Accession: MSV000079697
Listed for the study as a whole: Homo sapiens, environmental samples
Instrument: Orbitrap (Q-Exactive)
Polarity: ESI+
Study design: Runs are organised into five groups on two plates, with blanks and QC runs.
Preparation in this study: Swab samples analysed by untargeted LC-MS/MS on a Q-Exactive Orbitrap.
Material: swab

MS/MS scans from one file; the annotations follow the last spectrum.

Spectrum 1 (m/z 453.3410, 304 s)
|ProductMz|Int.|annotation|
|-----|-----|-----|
|89.0602|9999|C4H9O2+|
|133.0859|4360|C6H13O3+|
|85.1017|1930|C6H13+|
|177.1120|1144|C8H17O4+|
|453.3364|886||
|409.3153|527|C21H45O7+ (loss of C2H4O)|
|215.2004|435|C13H27O2+|
|90.0634|394||
|87.0445|355||
|283.1746|339||
|117.0912|328||
|134.0892|304||
Spectrum 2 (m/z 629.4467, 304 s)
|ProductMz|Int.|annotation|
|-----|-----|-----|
|89.0602|9999|C4H9O2+|
|199.1690|5624|C12H23O2+|
|227.1274|5058|C12H19O4+|
|133.0859|4985|C6H13O3+|
|125.0962|3252|C8H13O+|
|189.1119|2907|C9H17O4+|
|97.1016|2156|C7H13+|
|85.1017|1749|C6H13+|
|425.2533|1622||
|177.1121|1503|C8H17O4+|
|107.0858|1488|C8H11+|
|87.0445|1276|C4H7O2+|
|109.1014|1186|C8H13+|
|443.2633|1134||
|255.1585|1125|C14H23O4+|
|415.2321|1103||
|135.1168|1059|C10H15+|
|153.0908|1019|C9H13O2+|
|397.2211|1012||
|81.0704|964|C6H9+|
|83.0860|930|C6H11+|
|595.3470|926||
|133.1007|918|C10H13+|
|117.0912|915|C6H13O2+|
|93.0703|856|C7H9+|
|95.0859|851|C7H11+|
|217.1429|816|C11H21O4+|
|253.1427|813|C14H21O4+|
|171.1014|798|C9H15O3+|
|151.1115|723|C10H15O+|
|423.2377|719||
|245.1375|655|C12H21O5+|
|163.1115|649|C11H15O+|
|153.1271|623|C10H17O+|
|121.1013|586|C9H13+|
|79.0548|566|C6H7+|
Spectrum 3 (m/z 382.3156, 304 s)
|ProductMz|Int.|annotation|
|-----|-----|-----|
|89.0602|9999|C4H9O2+|
|133.0859|5473|C6H13O3+|
|365.2892|2934|C19H41O6+ (loss of NH3)|
|239.1485|2169|C10H23O6+ (loss of C9H21N)|
|85.1017|1985|C6H13+|
|177.1119|1170|C8H17O4+|
|366.2928|823||
|215.2002|679||
|90.0634|503||
|134.0892|426||
|151.0963|424|C6H15O4+|
|171.1742|384||
|195.1225|331||
|127.1480|301||
Spectrum 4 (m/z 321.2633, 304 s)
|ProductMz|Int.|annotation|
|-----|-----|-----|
|89.0602|9999||
|133.0859|3381||
|85.1017|1949|C6H13+|
|195.1225|1930|C8H19O5+ (loss of C9H18)|
|107.0705|610|C4H11O3+|
|321.2639|608|C17H37O5+ precursor|
|177.1120|572||
|151.0964|518|C6H15O4+ (loss of C11H22O)|
|90.0635|498||
Spectrum 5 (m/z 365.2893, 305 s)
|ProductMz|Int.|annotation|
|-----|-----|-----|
|89.0602|9999|C4H9O2+|
|133.0859|3935|C6H13O3+|
|85.1017|1953|C6H13+|
|239.1485|828|C10H23O6+ (loss of C9H18)|
|177.1121|638|C8H17O4+ (loss of C11H24O2)|
|90.0634|494||
|151.0965|323||
|195.1223|305||
|365.2884|302|C19H41O6+ precursor|
Spectrum 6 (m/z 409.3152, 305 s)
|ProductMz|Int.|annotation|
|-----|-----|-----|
|89.0602|9999|C4H9O2+|
|133.0859|4143|C6H13O3+|
|85.1017|2015|C6H13+|
|177.1120|926|C8H17O4+|
|199.1689|751|C12H23O2+|
|365.2896|494|C19H41O6+ (loss of C2H4O)|
|90.0635|486||
|283.1744|403|C12H27O7+ (loss of C9H18)|
|215.2004|355||
|239.1482|354||
|134.0894|310||
Spectrum 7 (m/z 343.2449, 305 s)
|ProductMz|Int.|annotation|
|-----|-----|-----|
|343.2451|9999|C17H36NaO5+ precursor|
|83.0860|246|C6H11+|
|149.0594|227||
|97.1015|181|C7H13+|
|95.0859|177|C7H11+|
|105.0349|159||
|186.2214|146||
|98.9845|139||
|109.1014|138|C8H13+|
|81.0704|137|C6H9+|
|143.0121|136||
|243.0987|133||
|107.0858|112|C8H11+|
|121.1027|107||
|93.0703|97|C7H9+|
|135.1166|93|C10H15+|
|240.2319|89||
|163.0751|81||
|101.0964|81|C6H13O+|
|133.1011|79|C10H13+|
|125.0961|67|C8H13O+|
|123.1170|66|C9H15+|
|105.0703|66|C8H9+|
|147.1171|64|C11H15+ (loss of C6H21NaO5)|
|111.1171|58|C8H15+|
|119.0856|57|C9H11+|
|89.0601|53||
Spectrum 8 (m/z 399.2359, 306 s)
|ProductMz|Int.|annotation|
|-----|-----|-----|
|109.1014|9999|C8H13+|
|125.0962|7690|C8H13O+|
|399.2372|7348|C21H35O7+ precursor|
|97.1016|6738|C7H13+|
|189.1120|5956|C9H17O4+|
|227.1274|4267|C12H19O4+ (loss of C9H16O3)|
|83.0861|3630|C6H11+|
|107.0858|2832|C8H11+|
|173.1173|2561|C9H17O3+|
|81.0704|2473|C6H9+|
|95.0859|2289|C7H11+|
|93.0703|1509|C7H9+|
|119.0858|1490|C9H11+|
|89.0602|1479|C4H9O2+|
|111.0820|1310||
|171.1038|1284||
|155.1065|1106|C9H15O2+|
|110.1046|1009||
|135.0804|1000|C9H11O+|
|133.0861|997|C6H13O3+|
|79.0549|995|C6H7+|
|121.1013|964|C9H13+|
|137.0962|933|C9H13O+|
|91.0556|861||
|109.0650|815|C7H9O+|
|190.1153|800||
|125.0013|755||
|85.0654|751|C5H9O+|
|126.1012|748||
|343.2459|746||
|181.1219|746|C11H17O2+|
|153.0930|724||
|228.1305|716||
|133.1011|676|C10H13+|
|231.0627|646||
|105.0703|641|C8H9+|
Spectrum 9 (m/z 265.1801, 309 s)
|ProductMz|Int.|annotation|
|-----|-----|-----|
|265.1796|9999|C16H25O3+ precursor|
|165.0909|6420|C10H13O2+ (loss of C6H12O)|
|147.0804|4196|C10H11O+ (loss of C6H14O2)|
|83.0497|1993|C5H7O+ (loss of C11H18O2)|
|95.0860|1367|C7H11+ (loss of C9H14O3)|
|99.0808|1333|C6H11O+ (loss of C10H14O2)|
|119.0856|1323|C9H11+ (loss of C7H14O3)|
|247.1690|1286|C16H23O2+ (loss of H2O)|
|83.0860|1199|C6H11+ (loss of C10H14O3)|
|135.0805|1101|C9H11O+ (loss of C7H14O2)|
|195.1015|1019|C11H15O3+ (loss of C5H10)|
|123.0442|952|C7H7O2+ (loss of C9H18O)|
|81.0705|937|C6H9+ (loss of C10H16O3)|
|166.0941|869||
|123.0806|850|C8H11O+ (loss of C8H14O2)|
|107.0858|799|C8H11+ (loss of C8H14O3)|
|167.1067|769|C10H15O2+ (loss of C6H10O)|
|121.1014|767|C9H13+ (loss of C7H12O3)|
|109.1014|760|C8H13+ (loss of C8H12O3)|
|93.0703|642|C7H9+ (loss of C9H16O3)|
|209.1168|602|C12H17O3+ (loss of C4H8)|
|109.0287|597|C6H5O2+ (loss of C10H20O)|
|149.0960|554|C10H13O+ (loss of C6H12O2)|
|149.0231|543||
|177.0909|530|C11H13O2+ (loss of C5H12O)|
|133.1011|521|C10H13+ (loss of C6H12O3)|
|137.0962|503|C9H13O+ (loss of C7H12O2)|
|148.0836|491||
|109.0650|476|C7H9O+ (loss of C9H16O2)|
|95.0497|460|C6H7O+ (loss of C10H18O2)|
|239.2004|450||
|99.0444|441|C5H7O2+ (loss of C11H18O)|
|123.1171|438|C9H15+ (loss of C7H10O3)|
|135.1168|414|C10H15+ (loss of C6H10O3)|
|147.1166|413|C11H15+ (loss of C5H10O3)|
|105.0705|396|C8H9+ (loss of C8H16O3)|
Spectrum 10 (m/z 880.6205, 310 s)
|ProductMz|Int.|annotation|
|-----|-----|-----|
|89.0602|9999|C4H9O2+|
|133.0860|5165|C6H13O3+|
|85.1017|2241|C6H13+|
|87.0446|1754|C4H7O2+|
|177.1121|1650|C8H17O4+|
|117.0912|1217|C6H13O2+|
|229.2161|599|C14H29O2+|
|90.0635|453||
|131.0703|445|C6H11O3+|
|134.0893|349||
|273.2422|326||
|141.1636|318||
|83.0861|316||
|175.0966|313||
Spectrum 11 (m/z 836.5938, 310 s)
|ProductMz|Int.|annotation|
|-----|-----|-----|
|89.0602|9999|C4H9O2+|
|133.0860|5107|C6H13O3+|
|85.1017|2168|C6H13+|
|177.1120|1672|C8H17O4+|
|87.0446|1614|C4H7O2+|
|117.0912|1119|C6H13O2+|
|229.2160|655|C14H29O2+|
|90.0634|478||
|131.0704|449|C6H11O3+|
|273.2421|383||
|141.1637|373||
|221.1381|359||
|83.0861|336||
|185.1899|330||
|134.0893|310||
Spectrum 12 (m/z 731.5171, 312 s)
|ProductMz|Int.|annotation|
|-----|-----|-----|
|89.0602|9999|C4H9O2+|
|133.0860|4829|C6H13O3+|
|85.1017|2235|C6H13+|
|87.0446|1409|C4H7O2+|
|177.1120|1297|C8H17O4+|
|117.0912|1025|C6H13O2+|
|90.0635|458||
|227.1272|393||
|229.2160|379||
|83.0861|371||
|131.0703|358||
|125.0961|357||
|97.1016|352||
|134.0892|348||
|141.1637|329||
Spectrum 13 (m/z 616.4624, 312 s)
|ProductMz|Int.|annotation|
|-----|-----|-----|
|89.0602|9999|C4H9O2+|
|133.0860|5419|C6H13O3+|
|85.1017|2301|C6H13+|
|177.1121|1802|C8H17O4+|
|229.2161|809|C14H29O2+|
|117.0913|781|C6H13O2+|
|87.0446|735|C4H7O2+|
|273.2423|470|C16H33O3+|
|90.0635|454||
|599.4370|447|C30H63O11+ (loss of NH3)|
|134.0893|398||
|185.1900|386|C12H25O+|
|221.1382|378|C10H21O5+|
|141.1637|359||
|83.0861|302|C6H11+|
Spectrum 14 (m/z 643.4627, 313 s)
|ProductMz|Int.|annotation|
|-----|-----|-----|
|89.0602|9999|C4H9O2+|
|133.0860|4731|C6H13O3+|
|85.1017|2339|C6H13+|
|177.1121|1230|C8H17O4+|
|87.0446|914|C4H7O2+|
|117.0912|814|C6H13O2+|
|90.0635|434||
|229.2159|341||
|83.0861|317||
Spectrum 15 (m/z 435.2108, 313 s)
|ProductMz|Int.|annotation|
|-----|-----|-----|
|321.1434|9999|C12H27NaO6P+ (loss of C6H10O2)|
|146.9817|3078|C2H5NaO4P+|
|115.0756|2693|C6H11O2+|
|322.1467|1658||
|221.0547|1176|C6H15NaO5P+|
|203.0442|752|C6H13NaO4P+|
|435.2108|742|C18H37NaO8P+ precursor|
|89.0602|381||
Spectrum 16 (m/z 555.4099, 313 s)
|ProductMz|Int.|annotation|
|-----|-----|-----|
|89.0602|9999|C4H9O2+|
|133.0860|4360|C6H13O3+|
|85.1017|2440|C6H13+|
|177.1120|1108|C8H17O4+|
|87.0446|650|C4H7O2+|
|117.0912|537|C6H13O2+|
|90.0634|486||
|229.2161|348||
Spectrum 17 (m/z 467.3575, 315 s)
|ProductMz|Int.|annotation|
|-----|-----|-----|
|89.0602|9999|C4H9O2+|
|133.0860|4636|C6H13O3+|
|85.1017|2475|C6H13+|
|177.1121|1052|C8H17O4+|
|90.0635|474||
|134.0893|395||
|117.0913|384||
|87.0446|341||
|229.2161|337||
|141.1637|301||
Spectrum 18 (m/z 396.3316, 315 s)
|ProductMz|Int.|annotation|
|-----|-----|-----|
|89.0602|9999|C4H9O2+|
|133.0860|5263|C6H13O3+|
|379.3051|2629|C20H43O6+ (loss of NH3)|
|85.1017|2400|C6H13+|
|239.1487|1942|C10H23O6+ (loss of C10H23N)|
|177.1120|1080|C8H17O4+|
|380.3086|796||
|229.2160|651||
|90.0635|445||
|134.0893|428||
|151.0965|363||
|83.0861|334||
|141.1635|327||

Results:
1 (453.3410): Tentative composition C23H49O8+.
Structure candidates for C23H48O8 [M+H]+, most likely first: CCCCCCCCCOCCOCCOCCOCCOCCOCCOCCO, p=37%; other, p=63%
2 (629.4467): Likely formula C31H64O12 ([M+H]+, ion C31H65O12+). Confidence 0.94.
Structure candidates for C31H64O12 [M+H]+, most likely first: CCCCCCCCCOCCOCCOCCOCCOCCOCCOCCOCCOCCOCCOCCO, p=35%; other, p=65%
3 (382.3156): Likely formula C19H40O6 ([M+NH4]+, ion C19H44NO6+).
Structure candidates for C19H40O6 [M+NH4]+, most likely first: 3,6,9,12,15-Pentaoxatetracosan-1-ol, CCCCCCCCCOCCOCCOCCOCCOCCO, p=30%; CC(C)CCCCCCOCCOCCOCCOCCOCCO, p=5%; CCCCCC(C)CCOCCOCCOCCOCCOCCO, p=3%; other, p=62%
4 (321.2633): Likely formula C17H36O5 ([M+H]+, ion C17H37O5+).
Structure candidates for C17H36O5 [M+H]+, most likely first: 2-[2-[2-(2-nonoxyethoxy)ethoxy]ethoxy]ethanol, CCCCCCCCCOCCOCCOCCOCCO, p=49%; 2-[2-[2-[2-(7-methyloctoxy)ethoxy]ethoxy]ethoxy]ethanol, CC(C)CCCCCCOCCOCCOCCOCCO, p=4%; 2-[2-[2-[2-(2-methyloctoxy)ethoxy]ethoxy]ethoxy]ethanol, CCCCCCC(C)COCCOCCOCCOCCO, p=4%; 2-[2-[2-[2-(3-methyloctoxy)ethoxy]ethoxy]ethoxy]ethanol, CCCCCC(C)CCOCCOCCOCCOCCO, p=4%; 2-[2-[2-[2-(6-methyloctoxy)ethoxy]ethoxy]ethoxy]ethanol, CCC(C)CCCCCOCCOCCOCCOCCO, p=3%; other, p=36%
5 (365.2893): Likely formula C19H40O6 ([M+H]+, ion C19H41O6+). Confidence 0.99.
Structure candidates for C19H40O6 [M+H]+, most likely first: 3,6,9,12,15-Pentaoxatetracosan-1-ol, CCCCCCCCCOCCOCCOCCOCCOCCO, p=44%; CCCCCC(C)CCOCCOCCOCCOCCOCCO, p=6%; CCCCCCC(C)COCCOCCOCCOCCOCCO, p=4%; CC(C)CCCCCCOCCOCCOCCOCCOCCO, p=4%; CCC(C)CCCCCOCCOCCOCCOCCOCCO, p=3%; other, p=39%
6 (409.3152): Likely formula C21H44O7 ([M+H]+, ion C21H45O7+).
Structure candidates for C21H44O7 [M+H]+, most likely first: CCCCCCCCCOCCOCCOCCOCCOCCOCCO, p=49%; other, p=51%
7 (343.2449): Likely formula C17H36O5 ([M+Na]+, ion C17H36NaO5+). Class: Organooxygen compounds. Another ion of the same compound would help confirm this.
8 (399.2359): Composition C21H35O7+; not identified further. May be an in-source fragment. Confidence 0.94.
9 (265.1801): Composition C16H25O3+; not identified further.
10 (880.6205): Likely formula C42H86O17 ([M+NH4]+, ion C42H90NO17+).
Structure candidates for C42H86O17 [M+NH4]+, most likely first: CCCCCCCCCCOCCOCCOCCOCCOCCOCCOCCOCCOCCOCCOCCOCCOCCOCCOCCOCCO, p=30%; other, p=70%
11 (836.5938): Likely formula C40H82O16 ([M+NH4]+, ion C40H86NO16+). Class: Organooxygen compounds.
Structure candidates for C40H82O16 [M+NH4]+, most likely first: CCCCCCCCCCOCCOCCOCCOCCOCCOCCOCCOCCOCCOCCOCCOCCOCCOCCOCCO, p=43%; other, p=57%
12 (731.5171): Composition C36H75O14+; not identified further. Class: Organooxygen compounds.
13 (616.4624): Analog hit: Polidocanol | CCCCCCCCCCCCOCCOCCOCCOCCOCCOCCOCCOCCOCCO | [M+NH4]+ | delta +15.9949 | +O. Ion C30H66NO11+, neutral C30H62O11. Probably an extra oxygen (hydroxylated or oxidized form); the site is not known. The link is tentative.
14 (643.4627): Composition C32H67O12+; not identified further.
15 (435.2108): Likely formula C18H37O8P ([M+Na]+, ion C18H37NaO8P+).
Structure candidates for C18H37O8P [M+Na]+, most likely first: bis(2-butoxyethyl) 2-(4-oxobutoxy)ethyl phosphate, CCCCOCCOP(=O)(OCCOCCCC)OCCOCCCC=O, p=11%; CCCCOCCOP(=O)(OCCOCCCC)OCCOC(=O)CCC (in silico), p=8%; CCCCOCCOP(=O)(OCCOCCCC)OCCOC(=O)C(C)C (in silico), p=3%; other, p=78%
16 (555.4099): Composition C28H59O10+; not identified further.
17 (467.3575): Composition C24H51O8+; not identified further. Class: Organooxygen compounds. Confidence 1.00.
18 (396.3316): Likely formula C20H42O6 ([M+NH4]+, ion C20H46NO6+). Confidence 0.97.
Structure candidates for C20H42O6 [M+NH4]+, most likely first: 2-[2-[2-[2-(2-decoxyethoxy)ethoxy]ethoxy]ethoxy]ethanol, CCCCCCCCCCOCCOCCOCCOCCOCCO, p=52%; CCCCC(C)CCCCOCCOCCOCCOCCOCCO, p=6%; CCCCCCC(C)CCOCCOCCOCCOCCOCCO, p=5%; CC(C)CCCCCCCOCCOCCOCCOCCOCCO, p=4%; CCCCCC(C)CCCOCCOCCOCCOCCOCCO, p=4%; other, p=29%
